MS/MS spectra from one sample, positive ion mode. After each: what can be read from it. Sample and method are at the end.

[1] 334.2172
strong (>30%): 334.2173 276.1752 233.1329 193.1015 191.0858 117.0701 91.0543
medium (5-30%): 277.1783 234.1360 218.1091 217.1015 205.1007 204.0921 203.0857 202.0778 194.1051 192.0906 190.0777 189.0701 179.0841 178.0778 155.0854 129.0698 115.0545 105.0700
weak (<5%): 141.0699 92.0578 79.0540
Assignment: Likely formula C23H27NO ([M+H]+, ion C23H28NO+). Likely class: Dibenzocycloheptenes. Elutes at 704 s.
Assigned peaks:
  91.0543 C7H7+
  105.0700 C8H9+
  115.0545 C9H7+
  117.0701 C9H9+
  129.0698 C10H9+
  141.0699 C11H9+ loss of C12H19NO
  155.0854 C12H11+ loss of C11H17NO
  178.0778 C14H10+•
  189.0701 C15H9+ loss of C8H19NO
  191.0858 C15H11+ loss of C8H17NO
  193.1015 C15H13+ loss of C8H15NO
  203.0857 C16H11+ loss of C7H17NO
  205.1007 C16H13+ loss of C7H15NO
  217.1015 C17H13+ loss of C6H15NO
  233.1329 C18H17+ loss of C5H11NO
  276.1752 C20H22N+ loss of C3H6O
  334.2173 precursor
Possible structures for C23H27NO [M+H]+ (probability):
  CC(=O)CCN(C)CCC=C1c2ccccc2CCc2ccccc21 (in silico), p=10%
  not listed, p=90%

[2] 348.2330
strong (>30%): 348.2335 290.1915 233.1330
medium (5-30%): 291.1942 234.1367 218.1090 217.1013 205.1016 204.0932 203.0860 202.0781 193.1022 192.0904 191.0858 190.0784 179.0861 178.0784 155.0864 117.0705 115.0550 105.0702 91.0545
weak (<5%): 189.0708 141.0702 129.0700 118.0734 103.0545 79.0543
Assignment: Likely formula C24H29NO ([M+H]+, ion C24H30NO+). Elutes at 722 s.
Assigned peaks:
  91.0545 C7H7+
  105.0702 C8H9+
  115.0550 C9H7+
  117.0705 C9H9+
  129.0700 C10H9+
  155.0864 C12H11+ loss of C12H19NO
  178.0784 C14H10+•
  179.0861 C14H11+ loss of C10H19NO
  191.0858 C15H11+ loss of C9H19NO
  193.1022 C15H13+ loss of C9H17NO
  203.0860 C16H11+ loss of C8H19NO
  205.1016 C16H13+ loss of C8H17NO
  217.1013 C17H13+ loss of C7H17NO
  233.1330 C18H17+ loss of C6H13NO
  290.1915 C21H24N+ loss of C3H6O
  348.2335 precursor

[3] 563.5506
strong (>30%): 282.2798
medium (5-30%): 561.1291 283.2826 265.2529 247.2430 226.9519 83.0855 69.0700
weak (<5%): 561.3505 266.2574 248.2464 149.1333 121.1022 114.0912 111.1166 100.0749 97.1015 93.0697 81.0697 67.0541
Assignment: Composition C36H71N2O2+; not identified further. Likely class: Fatty Acyls. Elutes at 1140 s.
Assigned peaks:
  69.0700 C5H9+
  83.0855 C6H11+
  97.1015 C7H13+
  111.1166 C8H15+
  247.2430 C18H31+
  265.2529 C18H33O+
  282.2798 C18H36NO+

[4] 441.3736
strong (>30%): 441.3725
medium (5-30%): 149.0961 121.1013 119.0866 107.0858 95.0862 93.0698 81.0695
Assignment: Composition C30H49O2+; not identified further. Likely class: Prenol lipids. Elutes at 1231 s.
Assigned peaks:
  81.0695 C6H9+
  93.0698 C7H9+
  95.0862 C7H11+
  107.0858 C8H11+
  119.0866 C9H11+
  121.1013 C9H13+
  149.0961 C10H13O+
  441.3725 precursor

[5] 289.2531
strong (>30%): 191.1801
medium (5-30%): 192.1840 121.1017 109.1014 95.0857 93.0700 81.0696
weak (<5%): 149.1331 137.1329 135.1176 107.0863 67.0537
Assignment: Composition C20H33O+; not identified further. Elutes at 1040 s.
Assigned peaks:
  67.0537 C5H7+
  81.0696 C6H9+
  93.0700 C7H9+ loss of C13H24O
  95.0857 C7H11+ loss of C13H22O
  109.1014 C8H13+ loss of C12H20O
  121.1017 C9H13+ loss of C11H20O
  135.1176 C10H15+ loss of C10H18O
  137.1329 C10H17+ loss of C10H16O
  191.1801 C14H23+ loss of C6H10O

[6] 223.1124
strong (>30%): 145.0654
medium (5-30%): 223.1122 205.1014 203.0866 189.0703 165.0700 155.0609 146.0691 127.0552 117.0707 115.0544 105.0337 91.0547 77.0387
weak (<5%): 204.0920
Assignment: Likely formula C16H14O ([M+H]+, ion C16H15O+). Elutes at 859 s.
Assigned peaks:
  77.0387 C6H5+ loss of C10H10O
  91.0547 C7H7+ loss of C9H8O
  105.0337 C7H5O+ loss of C9H10
  115.0544 C9H7+ loss of C7H8O
  117.0707 C9H9+ loss of C7H6O
  127.0552 C10H7+ loss of C6H8O
  145.0654 C10H9O+ loss of C6H6
  165.0700 C13H9+ loss of C3H6O
  189.0703 C15H9+ loss of CH6O
  205.1014 C16H13+ loss of H2O
  223.1122 precursor

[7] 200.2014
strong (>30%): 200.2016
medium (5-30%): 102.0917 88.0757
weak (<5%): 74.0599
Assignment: Likely formula C12H25NO ([M+H]+, ion C12H26NO+). Elutes at 915 s.
Assigned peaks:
  74.0599 C3H8NO+ loss of C9H18
  88.0757 C4H10NO+ loss of C8H16
  102.0917 C5H12NO+ loss of C7H14
  200.2016 precursor
Possible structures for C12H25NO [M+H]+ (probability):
  Dodecanamide, CCCCCCCCCCCC(N)=O, p=39%
  N-(8-methylnonyl)acetamide, CC(=O)NCCCCCCCC(C)C, p=6%
  not listed, p=55%

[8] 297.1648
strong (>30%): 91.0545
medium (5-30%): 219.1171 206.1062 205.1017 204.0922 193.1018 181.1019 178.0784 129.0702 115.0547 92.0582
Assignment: Composition C23H21+; not identified further. Elutes at 975 s.
Assigned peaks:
  91.0545 C7H7+
  115.0547 C9H7+ loss of C14H14
  129.0702 C10H9+ loss of C13H12
  181.1019 C14H13+ loss of C9H8
  193.1018 C15H13+ loss of C8H8
  205.1017 C16H13+ loss of C7H8
  219.1171 C17H15+ loss of C6H6

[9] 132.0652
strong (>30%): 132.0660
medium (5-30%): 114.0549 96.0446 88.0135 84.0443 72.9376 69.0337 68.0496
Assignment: Composition C5H10NO3+; not identified further. Elutes at 1709 s.
Assigned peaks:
  68.0496 C4H6N+ loss of CH2O2 + H2O
  69.0337 C4H5O+ loss of CH5NO2
  84.0443 C4H6NO+ loss of CH4O2
  96.0446 C5H6NO+ loss of 2 H2O
  114.0549 C5H8NO2+ loss of H2O
  132.0660 precursor
Possible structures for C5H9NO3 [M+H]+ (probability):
  2-(hydroxymethyl)-3,4-dihydro-2H-pyrrole-3,4-diol, OCC1N=CC(O)C1O, p=9%
  2,3,4,5-tetrahydropyridine-3,4,5-triol, OC1C=NCC(O)C1O, p=5%
  [4-(hydroxymethyl)-5H-1,3-oxazol-4-yl]methanol, OCC1(CO)COC=N1, p=4%
  not listed, p=82%

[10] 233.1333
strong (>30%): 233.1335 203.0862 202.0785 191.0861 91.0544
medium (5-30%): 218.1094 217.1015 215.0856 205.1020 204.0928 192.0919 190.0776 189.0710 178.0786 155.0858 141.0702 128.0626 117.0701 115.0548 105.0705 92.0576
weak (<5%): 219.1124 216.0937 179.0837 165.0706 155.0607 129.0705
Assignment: Composition C18H17+; not identified further. Elutes at 675 s.
Assigned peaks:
  91.0544 C7H7+ loss of C11H10
  105.0705 C8H9+ loss of C10H8
  115.0548 C9H7+ loss of C9H10
  117.0701 C9H9+ loss of C9H8
  128.0626 C10H8+•
  129.0705 C10H9+ loss of C8H8
  141.0702 C11H9+ loss of C7H8
  155.0858 C12H11+ loss of C6H6
  165.0706 C13H9+ loss of C5H8
  178.0786 C14H10+•
  189.0710 C15H9+ loss of C3H8
  190.0776 C15H10+•
  191.0861 C15H11+ loss of C3H6
  203.0862 C16H11+ loss of C2H6
  204.0928 C16H12+•
  205.1020 C16H13+ loss of C2H4
  217.1015 C17H13+ loss of CH4
  218.1094 C17H14+•
  233.1335 precursor

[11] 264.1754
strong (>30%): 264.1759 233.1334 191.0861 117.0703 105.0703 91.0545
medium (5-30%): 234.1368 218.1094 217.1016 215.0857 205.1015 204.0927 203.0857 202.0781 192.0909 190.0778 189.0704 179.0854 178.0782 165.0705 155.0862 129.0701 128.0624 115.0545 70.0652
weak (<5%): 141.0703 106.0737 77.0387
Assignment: Composition C19H22N+; not identified further. Elutes at 676 s.
Assigned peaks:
  70.0652 C4H8N+ loss of C15H14
  77.0387 C6H5+ loss of C13H17N
  91.0545 C7H7+ loss of C12H15N
  105.0703 C8H9+ loss of C11H13N
  115.0545 C9H7+ loss of C10H15N
  117.0703 C9H9+ loss of C10H13N
  129.0701 C10H9+ loss of C9H13N
  141.0703 C11H9+ loss of C8H13N
  155.0862 C12H11+ loss of C7H11N
  165.0705 C13H9+ loss of C6H13N
  178.0782 C14H10+•
  179.0854 C14H11+ loss of C5H11N
  191.0861 C15H11+ loss of C4H11N
  204.0927 C16H12+•
  205.1015 C16H13+ loss of C3H9N
  218.1094 C17H14+•
  233.1334 C18H17+ loss of CH5N
  264.1759 precursor

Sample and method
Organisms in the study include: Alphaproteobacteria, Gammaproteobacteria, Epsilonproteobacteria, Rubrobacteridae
Mass spectrometer: maXis
Study design: Sixty difficult-to-grow marine and terrestrial bacterial strains from four phyla were cultivated and their intracellular metabolomes profiled by LC-MS/MS. The aim was to compare metabolic potential across strains and phyla and pre-select promising producers of novel natural products. The design has one extract per strain and no treatment groups.
Material: bacterial cells
Extract: acetone extract of biomass
Method: C18 reversed phase, positive ESI, maXis QToF
Dataset: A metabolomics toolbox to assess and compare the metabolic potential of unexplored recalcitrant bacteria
